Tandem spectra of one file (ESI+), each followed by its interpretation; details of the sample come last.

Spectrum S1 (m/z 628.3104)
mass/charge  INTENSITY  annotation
628.309  100  precursor
244.166  27  C11H22N3O3+
104.052  13  C4H10NS+
147.112  9  C6H15N2O2+
314.116  7
130.085  4
129.102  3  C6H13N2O+
226.156  3  C11H20N3O2+
245.168  2
315.199  2
238.117  2
385.158  2
155.080  2
84.079  2  C5H10N+
Annotation: C27H46N7O8S+; most likely C27H45N7O8S as [M+H]+. No structure assigned. Class: Polypeptides. (p = 0.97). Eluted at 1.6 min.
Candidates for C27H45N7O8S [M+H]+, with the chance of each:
0.20 CSCCC(NC(=O)C(C)NC(=O)C1CCC(=O)N1)C(=O)NC(C)C(=O)N1CCCC1C(=O)NC(CCCCN)C(=O)O (in silico)
0.80 other

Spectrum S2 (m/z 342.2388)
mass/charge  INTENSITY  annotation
229.155  100  C11H21N2O3+
342.238  20  precursor
86.096  14  C5H12N+
211.144  9  C11H19N2O2+
230.159  8
183.150  7  C10H19N2O+
Annotation: Level 2: diprotin A | C17H31N3O4 | [M+H]+ | CCC(C)C(N)C(=O)N1CCCC1C(=O)NC(C(=O)O)C(C)CC A positional isomer or stereoisomer could give the same spectrum. Class: Carboxylic acids and derivatives. Eluted at 2.5 min.

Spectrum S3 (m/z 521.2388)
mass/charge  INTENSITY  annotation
261.124  100  C14H17N2O3+
136.076  19  C8H10NO+
262.126  14
155.083  10  C7H11N2O2+
107.049  8  C7H7O+
233.129  6  C13H17N2O2+
154.074  4
264.135  3
Annotation: The ion is C28H33N4O6+. Class: Carboxylic acids and derivatives. (p = 1.00). Eluted at 1.5 min.

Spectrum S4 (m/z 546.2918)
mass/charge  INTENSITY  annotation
286.176  100  C13H24N3O4+
376.186  52
136.075  49  C8H10NO+
261.124  46  C14H17N2O3+
233.129  30  C13H17N2O2+
183.149  22  C10H19N2O+
211.145  15  C11H19N2O2+
116.070  15  C5H10NO2+
287.180  14
377.190  13
215.141  9  C10H19N2O3+
262.129  8
235.144  8  C13H19N2O2+
143.118  8  C7H15N2O+
Annotation: C27H40N5O7+; most likely C27H39N5O7 as [M+H]+. No structure assigned. Class: Polypeptides. (p = 0.96). Eluted at 2.5 min.

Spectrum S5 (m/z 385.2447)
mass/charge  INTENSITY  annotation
215.140  100  C10H19N2O3+
272.161  33  C12H22N3O4+
127.087  24  C6H11N2O+
155.082  22  C7H11N2O2+
86.096  11  C5H12N+
385.245  9  precursor
216.142  8
268.166  7  C13H22N3O3+
273.164  5
169.135  4  C9H17N2O+
171.114  3
339.239  3
Annotation: C18H33N4O5+; most likely C18H32N4O5 as [M+H]+. No structure assigned. Class: Polypeptides. (p = 1.00). Eluted at 2.4 min.
Candidates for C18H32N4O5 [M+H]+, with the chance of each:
0.11 CCC(C)C(N)C(=O)NCC(=O)N1CCCC1C(=O)NC(C(=O)O)C(C)C (in silico)
0.11 CC(C)CC(N)C(=O)NCC(=O)N1CCCC1C(=O)NC(C(=O)O)C(C)C (in silico)
0.78 other

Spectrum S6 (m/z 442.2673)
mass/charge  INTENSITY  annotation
230.114  100  C9H16N3O4+
86.097  13  C5H12N+
231.118  10
185.165  8  C10H21N2O+
213.088  5  C9H13N2O4+
244.128  4
133.061  4
Annotation: C20H36N5O6+; most likely C20H35N5O6 as [M+H]+. No structure assigned. (p = 0.97). Eluted at 0.9 min.
Candidates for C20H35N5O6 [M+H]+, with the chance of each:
0.08 CCC(C)C(N)C(=O)NC(C(=O)N1CCCC1C(=O)NC(CC(N)=O)C(=O)O)C(C)C (in silico)
0.04 CC(C)CC(N)C(=O)NC(C(=O)N1CCCC1C(=O)NC(CC(N)=O)C(=O)O)C(C)C (in silico)
0.88 other

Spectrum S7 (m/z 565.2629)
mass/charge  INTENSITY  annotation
331.163  100
136.076  24  C8H10NO+
332.165  12
185.094  11  C8H13N2O3+
157.099  10
234.109  6  C8H16N3O5+
565.260  5  precursor
145.060  5  C5H9N2O3+
167.082  4  C8H11N2O2+
313.148  4
Annotation: C25H37N6O9+; most likely C25H36N6O9 as [M+H]+. No structure assigned. Class: Polypeptides. (p = 0.98). Eluted at 1.1 min.
Candidates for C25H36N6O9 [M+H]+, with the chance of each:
0.10 CC(N)C(=O)NC(Cc1ccc(O)cc1)C(=O)N1CCCC1C(=O)NC(CO)C(=O)NCC(=O)NC(C)C(=O)O (in silico)
0.03 CC(NC(=O)CNC(=O)C(CO)NC(=O)C1CCCN1C(=O)C(C)NC(=O)C(N)Cc1ccc(O)cc1)C(=O)O (in silico)
0.87 other

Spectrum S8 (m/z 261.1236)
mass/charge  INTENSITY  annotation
261.123  100  precursor
136.076  34  C8H10NO+
107.049  24  C7H7O+
155.081  12  C7H11N2O2+
233.130  10  C13H17N2O2+ (CO lost)
154.073  8
147.043  3  C9H7O2+
113.070  2  C5H9N2O+
137.078  2
119.050  2  C8H7O+
98.059  2  C5H8NO+
234.131  2
188.105  2
91.053  1  C7H7+
Annotation: Formula C14H16N2O3, ion [M+H]+. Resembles cyclo(tyrosyl-prolyl) (O=C1NC(Cc2ccc(O)cc2)C(=O)N2CCCC12) but not peak for peak; possibly an isomer. Compound class: Organic acids and derivatives / Carboxylic acids and derivatives. Eluted at 1.5 min.

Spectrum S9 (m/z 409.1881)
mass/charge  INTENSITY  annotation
188.072  100  C11H10NO2+
205.098  61  C11H13N2O2+
146.060  27  C9H8NO+
189.075  12
118.065  10  C8H8N+
144.081  7  C10H10N+
159.093  6  C10H11N2+
143.073  6
132.081  5  C9H10N+
206.101  5
170.060  4
115.055  3
Annotation: The ion is C22H25N4O4+. Class: Indoles and derivatives. (p = 0.99). Eluted at 0.9 min.

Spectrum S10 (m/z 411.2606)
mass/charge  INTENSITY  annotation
215.140  100  C10H19N2O3+
298.177  51  C14H24N3O4+
197.129  34  C10H17N2O2+
195.113  32  C10H15N2O2+
153.101  26  C8H13N2O+
411.260  24  precursor
139.122  23  C8H15N2+
169.133  19  C9H17N2O+
167.117  16  C9H15N2O+
216.143  10
181.097  9  C9H13N2O2+
112.112  8  C7H14N+
83.060  8  C4H7N2+
86.096  6  C5H12N+
Annotation: C20H35N4O5+; most likely C20H34N4O5 as [M+H]+. No structure assigned. (p = 0.93). Eluted at 2.5 min.

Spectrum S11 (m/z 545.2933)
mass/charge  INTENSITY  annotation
215.139  100  C10H19N2O3+
331.160  67
316.184  43
230.114  34  C9H16N3O4+
119.080  29
527.283  26  C23H39N6O8+ (H2O lost)
545.299  15  precursor
264.131  11  C8H18N5O5+
332.164  10
86.096  9  C5H12N+
231.119  7
195.075  6
317.173  6
150.055  6  C8H8NO2+
Annotation: C23H41N6O9+; most likely C23H40N6O9 as [M+H]+. No structure assigned. Class: Carboxylic acids and derivatives. (p = 0.95). Eluted at 1.1 min.
Candidates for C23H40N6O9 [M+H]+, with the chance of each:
0.19 CC(C)C(NC(=O)C1CCCN1C(=O)C(NC(=O)C(CCC(N)=O)NC(=O)C(N)C(C)O)C(C)O)C(=O)O (in silico)
0.81 other

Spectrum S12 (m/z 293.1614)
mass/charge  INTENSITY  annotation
293.161  100  precursor
219.162  96  C12H19N4+ (C2H2O3 lost)
247.156  55  C13H19N4O+ (CH2O2 lost)
139.123  27  C8H15N2+
137.106  21  C8H13N2+
221.176  19  C12H21N4+ (C2O3 lost)
83.061  19  C4H7N2+
136.086  17  C7H10N3+
265.163  16
134.071  16  C7H8N3+
275.155  14
95.062  13
248.161  11
124.087  10  C6H10N3+
Annotation: The ion is C14H21N4O3+. Class: Carboxylic acids and derivatives. (p = 0.99). Eluted at 1.0 min.
Candidates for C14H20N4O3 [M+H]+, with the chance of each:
0.10 CC(C)CC1NC=CN(C(Cc2cnc[nH]2)C(=O)O)C1=O (in silico)
0.90 other

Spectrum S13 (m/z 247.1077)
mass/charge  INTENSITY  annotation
156.079  100  C11H10N+ (C2H5NO3 lost)
230.083  46  C13H12NO3+ (NH3 lost)
247.111  37  precursor
174.092  36  C11H12NO+ (C2H3NO2 lost)
146.060  24  C9H8NO+
129.075  24
144.078  20
188.071  15  C11H10NO2+ (C2H5NO lost)
229.086  13
160.076  13  C10H10NO+ (C3H5NO2 lost)
184.074  13
160.094  12
175.095  11
231.087  11
Annotation: The ion is C13H15N2O3+. (p = 0.95). Eluted at 1.5 min.
Candidates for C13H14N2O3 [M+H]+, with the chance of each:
0.15 Brunnein B, CC1NC(C(=O)O)Cc2c1[nH]c1cc(O)ccc21
0.07 Hyrtioerectine B, CC1NC(C(=O)O)Cc2c1[nH]c1ccc(O)cc21
0.05 Hyrtioreticulin C, CC1NC(C(=O)O)Cc2c[nH]c3ccc(O)c1c23
0.05 CC1NC(C(=O)O)Cc2c1[nH]c1cccc(O)c21 (in silico)
0.68 other

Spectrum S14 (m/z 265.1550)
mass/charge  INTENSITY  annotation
166.086  100  C9H12NO2+ (C5H9NO lost)
120.080  72  C8H10N+
265.156  48  precursor
121.086  22
219.150  16  C13H19N2O+ (CH2O2 lost)
86.096  16  C5H12N+
157.135  14
167.089  12
158.137  7
167.067  6
244.168  6
244.128  5
117.061  5
162.968  5
Annotation: C14H21N2O3+; most likely C14H20N2O3 as [M+H]+. No structure assigned. Class: Carboxylic acids and derivatives. (p = 0.95). Eluted at 2.0 min.
Candidates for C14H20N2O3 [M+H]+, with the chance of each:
0.30 Valylphenylalanine, CC(C)C(N)C(=O)NC(Cc1ccccc1)C(=O)O
0.70 other

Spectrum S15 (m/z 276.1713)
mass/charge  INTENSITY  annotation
259.145  100  C15H19N2O2+ (NH3 lost)
276.172  89  precursor
91.054  34  C7H7+
120.081  28  C8H10N+
231.150  17  C14H19N2O+ (CH3NO lost)
175.087  15  C10H11N2O+
129.106  13
110.071  10  C5H8N3+
159.094  9
260.147  9
84.079  7
132.080  6  C9H10N+
112.080  6
260.114  5
Annotation: The ion is C15H22N3O2+. Class: Carboxylic acids and derivatives. (p = 1.00). Eluted at 1.0 min.
Candidates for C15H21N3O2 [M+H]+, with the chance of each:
0.41 3-(4-aminobutyl)-6-benzylpiperazine-2,5-dione, NCCCCC1NC(=O)C(Cc2ccccc2)NC1=O
0.59 other

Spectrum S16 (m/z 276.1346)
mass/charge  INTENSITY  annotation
259.109  100  C14H15N2O3+ (NH3 lost)
120.080  77  C8H10N+
231.113  70  C13H15N2O2+ (CH3NO lost)
84.044  13  C4H6NO+
260.112  12
186.094  7
232.115  7
121.083  4
276.136  3  precursor
Annotation: The ion is C14H18N3O3+. Class: Carboxylic acids and derivatives. (p = 1.00). Eluted at 1.3 min.
Candidates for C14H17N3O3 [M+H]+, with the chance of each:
0.30 Cyclo(S-Phe-S-Gln), NC(=O)CCC1NC(=O)C(Cc2ccccc2)NC1=O
0.70 other

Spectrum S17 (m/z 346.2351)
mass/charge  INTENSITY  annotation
199.181  100  C11H23N2O+
86.097  84  C5H12N+
227.175  45  C12H23N2O2+
233.151  18  C10H21N2O4+
200.185  10
116.073  8
328.217  7
84.046  7  C4H6NO+
341.220  6
210.060  5
199.081  5
110.067  5
130.053  5
201.103  4
Annotation: C16H32N3O5+; most likely C16H31N3O5 as [M+H]+. No structure assigned. Class: Polypeptides. (p = 0.92). Eluted at 1.9 min.

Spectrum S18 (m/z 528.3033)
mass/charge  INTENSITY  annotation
312.193  100  C15H26N3O4+
217.121  88
528.306  82  precursor
183.151  73  C10H19N2O+
318.166  58  C13H24N3O6+
211.145  42  C11H19N2O2+
510.293  17  C24H40N5O7+ (H2O lost)
319.170  13
313.200  11
86.096  11  C5H12N+
171.114  10  C8H15N2O2+
218.123  10
511.294  8
215.143  7  C15H19O+
Annotation: C24H42N5O8+; most likely C24H41N5O8 as [M+H]+. No structure assigned. Class: Polypeptides. (p = 0.98). Eluted at 1.9 min.
Candidates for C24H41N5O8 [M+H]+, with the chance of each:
0.08 CCC(C)C(NC(=O)C1CCCN1)C(=O)NC(C(=O)N1CCCC1C(=O)NC(C(=O)O)C(C)O)C(C)O (in silico)
0.05 CC(C)CC(NC(=O)C1CCCN1)C(=O)NC(C(=O)N1CCCC1C(=O)NC(C(=O)O)C(C)O)C(C)O (in silico)
0.87 other

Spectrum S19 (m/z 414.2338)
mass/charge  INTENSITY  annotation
244.129  100  C10H18N3O4+
147.076  12  C5H11N2O3+
245.131  11
143.118  6  C7H15N2O+
130.049  4  C5H8NO3+
86.097  4  C5H12N+
Annotation: C18H32N5O6+; most likely C18H31N5O6 as [M+H]+. No structure assigned. Class: Polypeptides. (p = 0.99). Eluted at 1.2 min.
Candidates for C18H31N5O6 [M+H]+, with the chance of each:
0.11 CCC(C)C(NC(=O)CN)C(=O)N1CCCC1C(=O)NC(CCC(N)=O)C(=O)O (in silico)
0.05 CC(C)CC(NC(=O)CN)C(=O)N1CCCC1C(=O)NC(CCC(N)=O)C(=O)O (in silico)
0.84 other

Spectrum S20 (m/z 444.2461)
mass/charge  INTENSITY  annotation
244.130  100  C10H18N3O4+
147.077  12  C5H11N2O3+
173.130  10  C8H17N2O2+
245.133  9
130.050  8  C5H8NO3+
230.113  5  C9H16N3O4+
86.097  5  C5H12N+
Annotation: C19H34N5O7+; most likely C19H33N5O7 as [M+H]+. No structure assigned. (p = 0.99). Eluted at 1.0 min.
Candidates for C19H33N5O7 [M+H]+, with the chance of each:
0.13 CCC(C)C(NC(=O)C(N)CO)C(=O)N1CCCC1C(=O)NC(CCC(N)=O)C(=O)O (in silico)
0.06 CC(C)CC(NC(=O)C(N)CO)C(=O)N1CCCC1C(=O)NC(CCC(N)=O)C(=O)O (in silico)
0.81 other

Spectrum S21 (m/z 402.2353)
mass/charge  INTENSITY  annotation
133.061  100  C4H9N2O3+
86.097  68  C5H12N+
232.130  58  C9H18N3O4+
171.114  56  C8H15N2O2+
270.183  47  C13H24N3O3+
129.103  46  C6H13N2O+
402.239  38  precursor
289.153  33
385.210  21  C17H29N4O6+ (NH3 lost)
157.097  17  C7H13N2O2+
242.188  17
271.181  12
87.100  9
120.083  9
Annotation: C17H32N5O6+; most likely C17H31N5O6 as [M+H]+. No structure assigned. Class: Polypeptides. (p = 0.96). Eluted at 1.1 min.
Candidates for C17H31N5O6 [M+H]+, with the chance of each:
0.07 CCC(C)C(N)C(=O)NCC(=O)NC(C(=O)NC(CC(N)=O)C(=O)O)C(C)C (in silico)
0.05 CC(C)CC(N)C(=O)NCC(=O)NC(C(=O)NC(CC(N)=O)C(=O)O)C(C)C (in silico)
0.88 other

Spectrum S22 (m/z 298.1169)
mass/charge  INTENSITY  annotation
84.081  100  C5H10N+
298.118  97  precursor
244.165  80
120.080  69
129.103  44  C6H13N2O+
271.150  35
217.132  30  C13H17N2O+ (CNNaO2 lost)
195.076  27
240.139  26
203.098  23
101.108  21  C5H13N2+
130.086  21  C6H12NO2+
87.100  18
130.066  18  C9H8N+
Annotation: The ion is C14H17N3NaO3+. Class: Carboxylic acids and derivatives. This ion alone may not settle the call. (p = 0.97). Eluted at 1.3 min.

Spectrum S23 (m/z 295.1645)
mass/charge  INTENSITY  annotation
136.075  100  C8H10NO+
119.049  14  C8H7O+
86.095  12  C5H12N+
295.167  11  precursor
91.055  9  C7H7+
278.139  8  C15H20NO4+ (NH3 lost)
137.081  7
102.056  5
137.098  4
130.085  3  C6H12NO2+
257.107  3
211.146  3
231.118  3
235.088  3
Annotation: Formula C15H22N2O4, ion [M+H]+. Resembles H-Tyr-Leu-OH (CC(C)CC(NC(=O)C(N)Cc1ccc(O)cc1)C(=O)O) but not peak for peak; possibly an isomer. Ambiguous: H-Tyr-Ile-OH (CCC(C)C(NC(=O)C(N)Cc1ccc(O)cc1)C(=O)O) fits too. Compound class: Carboxylic acids and derivatives. Eluted at 2.0 min.

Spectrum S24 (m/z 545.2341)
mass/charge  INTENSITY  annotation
283.106  100
545.236  65  precursor
159.091  27  C10H11N2+
256.144  22  C15H18N3O+
284.140  22  C16H18N3O2+
399.164  20
125.070  15  C6H9N2O+
284.115  13
130.064  10  C9H8N+
448.184  9  C20H26N5O7+ (C5H7NO lost)
170.060  9  C11H8NO+
132.078  8
400.164  7
262.104  7  C9H16N3O6+
Annotation: C25H33N6O8+; most likely C25H32N6O8 as [M+H]+. No structure assigned. Class: Polypeptides. (p = 0.97). Eluted at 1.5 min.
Candidates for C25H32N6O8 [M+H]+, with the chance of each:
0.21 NC(=O)CCC(NC(=O)C(CC(=O)O)NC(=O)C(Cc1c[nH]c2ccccc12)NC(=O)C1CCCN1)C(=O)O (in silico)
0.79 other

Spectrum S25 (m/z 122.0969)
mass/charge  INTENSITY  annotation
105.070  100  C8H9+ (NH3 lost)
122.095  19  precursor
103.054  14
91.055  7  C7H7+ (CH5N lost)
105.050  6
113.965  6
79.060  6
111.054  5
95.049  5
106.074  4
Annotation: The ion is C8H12N+. Class: Benzene and substituted derivatives. (p = 1.00). Eluted at 1.8 min.

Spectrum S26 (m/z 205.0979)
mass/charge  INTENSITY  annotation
188.071  100  C11H10NO2+ (NH3 lost)
146.060  32  C9H8NO+ (C2H5NO lost)
118.066  15  C8H8N+ (C3H5NO2 lost)
144.081  10  C10H10N+ (CH3NO2 lost)
189.075  10
159.092  8  C10H11N2+ (CH2O2 lost)
143.073  7
132.081  6  C9H10N+ (C2H3NO2 lost)
170.060  4  C11H8NO+ (H2O + NH3 lost)
142.065  4  C10H8N+ (CH5NO2 lost)
115.055  4  C9H7+ (C2H6N2O2 lost)
205.098  4  precursor
130.065  3  C9H8N+ (C2H5NO2 lost)
Annotation: C11H12N2O2, seen as [M+H]+. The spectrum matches Tryptophan, c12ccccc1[nH]cc2CC(N)C(=O)O (MSI level 2). The spectrum does not separate it from O=C(O)CNCc1c[nH]c2ccccc12. Class: Indoles and derivatives. Eluted at 0.9 min.

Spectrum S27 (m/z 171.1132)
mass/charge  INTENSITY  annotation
171.113  100  precursor
86.097  15  C5H12N+ (C3H3NO2 lost)
126.091  13  C7H12NO+ (CH3NO lost)
142.105  10
114.090  7  C6H12NO+ (C2H3NO lost)
143.117  6  C7H15N2O+ (CO lost)
98.096  6  C6H12N+ (C2H3NO2 lost)
150.014  4
114.111  3
75.054  3  C2H7N2O+ (C6H8O lost)
97.064  3  C6H9O+ (C2H6N2O lost)
87.053  3
154.079  2
124.077  2  C7H10NO+ (CH5NO lost)
Annotation: C8H15N2O2+; most likely C8H14N2O2 as [M+H]+. No structure assigned. Class: Carboxylic acids and derivatives. (p = 0.93). Eluted at 1.1 min.
Candidates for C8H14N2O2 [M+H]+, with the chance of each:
0.35 3-(2-methylpropyl)piperazine-2,5-dione, CC(C)CC1NC(=O)CNC1=O
0.15 CCC(C)C1NC(=O)CNC1=O
0.50 other

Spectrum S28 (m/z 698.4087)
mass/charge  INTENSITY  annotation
528.303  100
482.297  75
183.150  66  C10H19N2O+
217.119  56
312.192  54
211.145  43  C11H19N2O2+
698.408  37  precursor
318.167  28
529.305  25
483.301  20
294.182  13  C15H24N3O3+
268.166  12  C13H22N3O3+
171.113  11  C8H15N2O2+
143.118  10  C7H15N2O+
Annotation: C32H56N7O10+; most likely C32H55N7O10 as [M+H]+. No structure assigned. Class: Polypeptides. (p = 0.98). Eluted at 2.4 min.

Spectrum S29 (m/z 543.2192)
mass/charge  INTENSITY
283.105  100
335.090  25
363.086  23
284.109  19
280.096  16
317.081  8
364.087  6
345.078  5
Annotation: The ion is C28H32N4NaO6+. Class: Carboxylic acids and derivatives. (p = 0.98). Eluted at 1.6 min.

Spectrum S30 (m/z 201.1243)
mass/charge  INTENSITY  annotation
201.124  100  precursor
173.129  49  C8H17N2O2+ (CO lost)
155.082  38  C7H11N2O2+ (C2H6O lost)
86.097  37  C5H12N+
114.092  10  C6H12NO+ (C3H5NO2 lost)
155.115  9
183.116  8
156.099  7
126.092  7  C7H12NO+ (C2H5NO2 lost)
128.106  6  C7H14NO+ (C2H3NO2 lost)
84.045  6  C4H6NO+
127.085  4  C6H11N2O+ (C3H6O2 lost)
99.055  4  C4H7N2O+
86.077  3
Annotation: The ion is C9H17N2O3+. Class: Carboxylic acids and derivatives. (p = 1.00). Eluted at 1.0 min.

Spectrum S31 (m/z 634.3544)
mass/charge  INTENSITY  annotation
244.129  100
634.355  96  precursor
129.102  35  C6H13N2O+
391.235  23
136.076  17  C8H10NO+
245.133  17
147.078  14  C5H11N2O3+
343.198  10  C15H27N4O5+
292.164  10
256.166  10  C12H22N3O3+
84.082  8  C5H10N+
130.050  6  C5H8NO3+
392.233  5
130.104  5
Annotation: C30H48N7O8+; most likely C30H47N7O8 as [M+H]+. No structure assigned. Class: Carboxylic acids and derivatives. (p = 0.97). Eluted at 2.0 min.
Candidates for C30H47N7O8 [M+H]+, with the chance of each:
0.21 CC(C)C(NC(=O)C(CCCCN)NC(=O)C(N)Cc1ccc(O)cc1)C(=O)N1CCCC1C(=O)NC(CCC(N)=O)C(=O)O (in silico)
0.04 CC(C)C(NC(=O)C(Cc1ccc(O)cc1)NC(=O)C(N)CCCCN)C(=O)N1CCCC1C(=O)NC(CCC(N)=O)C(=O)O (in silico)
0.75 other

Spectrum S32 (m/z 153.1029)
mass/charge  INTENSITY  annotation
153.103  100  precursor
123.093  28  C7H11N2+ (CH2O lost)
135.092  28  C8H11N2+ (H2O lost)
107.062  2  C6H7N2+ (C2H6O lost)
122.083  2
124.094  2
121.075  1  C7H9N2+ (CH4O lost)
108.078  1
134.080  1
Annotation: C8H13N2O+; most likely C8H12N2O as [M+H]+. No structure assigned. (p = 0.96). Eluted at 1.2 min.
Candidates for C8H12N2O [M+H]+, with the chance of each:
0.30 2-(3,6-dimethylpyrazin-2-yl)ethanol, Cc1cnc(C)c(CCO)n1
0.07 2-(5,6-dimethylpyrazin-2-yl)ethanol, Cc1ncc(CCO)nc1C
0.06 Cc1cnc(CCO)c(C)n1 (in silico)
0.57 other

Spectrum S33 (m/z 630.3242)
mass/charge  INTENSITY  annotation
630.324  100  precursor
244.130  64
129.102  21  C6H13N2O+
147.076  19  C5H11N2O3+
120.081  9  C8H10N+
245.132  8
227.104  7
240.135  7  C11H18N3O3+
130.050  7  C5H8NO3+
391.197  7
369.191  5
84.080  4  C5H10N+
222.124  4  C11H16N3O2+
627.370  4
Annotation: C30H44N7O8+; most likely C30H43N7O8 as [M+H]+. No structure assigned. Class: Polypeptides. (p = 0.95). Eluted at 2.4 min.
Candidates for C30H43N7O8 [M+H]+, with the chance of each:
0.23 NCCCCC(NC(=O)C1CCC(=O)N1)C(=O)NC(Cc1ccccc1)C(=O)N1CCCC1C(=O)NC(CCC(N)=O)C(=O)O (in silico)
0.77 other

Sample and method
Source given for the study: Escherichia coli
MS platform: maXis 4G
Sample: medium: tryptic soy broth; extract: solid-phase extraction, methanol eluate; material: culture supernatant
Dataset: AMG Bloom Attack
